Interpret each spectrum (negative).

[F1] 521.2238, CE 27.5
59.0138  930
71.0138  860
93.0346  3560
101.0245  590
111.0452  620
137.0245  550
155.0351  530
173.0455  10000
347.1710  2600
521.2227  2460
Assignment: Ion formula C23H37O13-; adduct and structure open. Confidence 0.99.
Peak assignments: 521.2227 = precursor | 347.1710 = C16H27O8- | 173.0455 = C7H9O5- | 155.0351 = C7H7O4- | 137.0245 = C7H5O3- | 111.0452 = C6H7O2- | 101.0245 = C4H5O3- | 93.0346 = C6H5O- | 71.0138 = C3H3O2- | 59.0138 = C2H3O2-

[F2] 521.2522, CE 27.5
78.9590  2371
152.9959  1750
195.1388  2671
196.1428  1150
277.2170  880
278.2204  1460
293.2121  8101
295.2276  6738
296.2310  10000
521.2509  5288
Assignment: No annotation.

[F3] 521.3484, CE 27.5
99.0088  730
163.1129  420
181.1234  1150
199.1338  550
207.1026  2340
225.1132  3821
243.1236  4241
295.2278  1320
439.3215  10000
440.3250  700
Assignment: Best ion formula, uncertain: C30H49O7-. Confidence 0.83.
Peak assignments: 439.3215 = C29H43O3- loss of CH6O4 | 295.2278 = C18H31O3- | 243.1236 = C12H19O5- | 225.1132 = C12H17O4- | 207.1026 = C12H15O3- | 199.1338 = C11H19O3- | 181.1234 = C11H17O2- | 163.1129 = C11H15O- | 99.0088 = C4H3O3-

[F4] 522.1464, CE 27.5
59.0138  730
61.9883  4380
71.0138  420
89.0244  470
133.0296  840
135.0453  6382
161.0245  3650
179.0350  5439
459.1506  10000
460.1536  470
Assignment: The ion is best explained as C20H28NO15-.
Peak assignments: 179.0350 = C9H7O4- | 161.0245 = C9H5O3- | 135.0453 = C8H7O2- | 133.0296 = C8H5O2- | 89.0244 = C3H5O3- | 71.0138 = C3H3O2- | 59.0138 = C2H3O2-

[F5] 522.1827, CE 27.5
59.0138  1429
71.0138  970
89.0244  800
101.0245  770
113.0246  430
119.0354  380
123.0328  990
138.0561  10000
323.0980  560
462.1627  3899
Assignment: Ion formula C21H32NO14-; adduct and structure open. Confidence 0.99.
Peak assignments: 462.1627 = C19H28NO12- loss of C2H4O2 | 138.0561 = C7H8NO2- | 113.0246 = C5H5O3- | 101.0245 = C4H5O3- | 89.0244 = C3H5O3- | 71.0138 = C3H3O2- | 59.0138 = C2H3O2-

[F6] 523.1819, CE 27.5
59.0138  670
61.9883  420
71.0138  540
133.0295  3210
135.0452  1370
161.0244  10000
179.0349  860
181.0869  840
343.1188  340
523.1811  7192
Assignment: C25H31O12-; most likely C25H32O12 as [M-H]-. No structure assigned. Confidence 0.97.
Peak assignments: 523.1811 = precursor | 181.0869 = C10H13O3- | 179.0349 = C9H7O4- | 161.0244 = C9H5O3- | 135.0452 = C8H7O2- | 133.0295 = C8H5O2- | 71.0138 = C3H3O2- | 59.0138 = C2H3O2-

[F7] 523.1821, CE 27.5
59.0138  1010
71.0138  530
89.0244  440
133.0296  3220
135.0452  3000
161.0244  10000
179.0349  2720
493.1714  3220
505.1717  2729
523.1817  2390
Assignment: C25H31O12-; most likely C25H32O12 as [M-H]-. No structure assigned. Confidence 0.96.
Peak assignments: 523.1817 = precursor | 505.1717 = C25H29O11- loss of H2O | 493.1714 = C24H29O11- loss of CH2O | 179.0349 = C9H7O4- | 161.0244 = C9H5O3- | 135.0452 = C8H7O2- | 133.0296 = C8H5O2- | 89.0244 = C3H5O3- | 71.0138 = C3H3O2- | 59.0138 = C2H3O2-

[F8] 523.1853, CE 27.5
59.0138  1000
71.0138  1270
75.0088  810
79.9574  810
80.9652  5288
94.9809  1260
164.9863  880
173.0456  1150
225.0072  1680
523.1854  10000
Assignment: Ion formula C22H35O12S-; adduct and structure open. Confidence 0.97.
Peak assignments: 523.1854 = precursor | 225.0072 = C6H9O7S- | 173.0456 = C7H9O5- | 164.9863 = C4H5O5S- | 94.9809 = CH3O3S- | 80.9652 = HO3S- | 75.0088 = C2H3O3- | 71.0138 = C3H3O2- | 59.0138 = C2H3O2-

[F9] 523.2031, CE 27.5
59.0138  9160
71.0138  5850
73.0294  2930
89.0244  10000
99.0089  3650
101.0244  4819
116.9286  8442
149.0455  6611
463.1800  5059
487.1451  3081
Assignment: Ion formula C22H35O14-; adduct and structure open. Confidence 0.96.
Peak assignments: 149.0455 = C5H9O5- | 101.0244 = C4H5O3- | 99.0089 = C4H3O3- | 89.0244 = C3H5O3- | 73.0294 = C3H5O2- | 71.0138 = C3H3O2- | 59.0138 = C2H3O2-

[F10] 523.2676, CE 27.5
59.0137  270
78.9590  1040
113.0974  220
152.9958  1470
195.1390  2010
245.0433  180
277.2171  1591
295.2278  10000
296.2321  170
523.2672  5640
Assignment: C24H44O10P-; most likely C24H45O10P as [M-H]-. No structure assigned. Likely class: Glycerophospholipids. Confidence 0.99.
Peak assignments: 523.2672 = precursor | 295.2278 = C18H31O3- | 277.2171 = C18H29O2- | 195.1390 = C12H19O2- | 152.9958 = C3H6O5P- | 78.9590 = O3P-

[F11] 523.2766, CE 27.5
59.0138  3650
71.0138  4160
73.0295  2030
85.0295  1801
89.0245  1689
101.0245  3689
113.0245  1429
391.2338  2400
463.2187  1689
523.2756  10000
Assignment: Ion formula C24H43O12-; adduct and structure open. Confidence 1.00.
Peak assignments: 523.2756 = precursor | 463.2187 = C21H35O11- loss of C3H8O | 391.2338 = C19H35O8- | 113.0245 = C5H5O3- | 101.0245 = C4H5O3- | 89.0245 = C3H5O3- | 85.0295 = C4H5O2- | 73.0295 = C3H5O2- | 71.0138 = C3H3O2- | 59.0138 = C2H3O2-

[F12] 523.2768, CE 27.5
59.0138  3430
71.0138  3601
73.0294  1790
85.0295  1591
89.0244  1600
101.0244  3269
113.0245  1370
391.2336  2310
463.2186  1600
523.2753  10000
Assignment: C24H43O12-; most likely C24H44O12 as [M-H]-. No structure assigned. Confidence 0.99.
Peak assignments: 523.2753 = precursor | 463.2186 = C21H35O11- loss of C3H8O | 391.2336 = C19H35O8- | 113.0245 = C5H5O3- | 101.0244 = C4H5O3- | 89.0244 = C3H5O3- | 85.0295 = C4H5O2- | 73.0294 = C3H5O2- | 71.0138 = C3H3O2- | 59.0138 = C2H3O2-
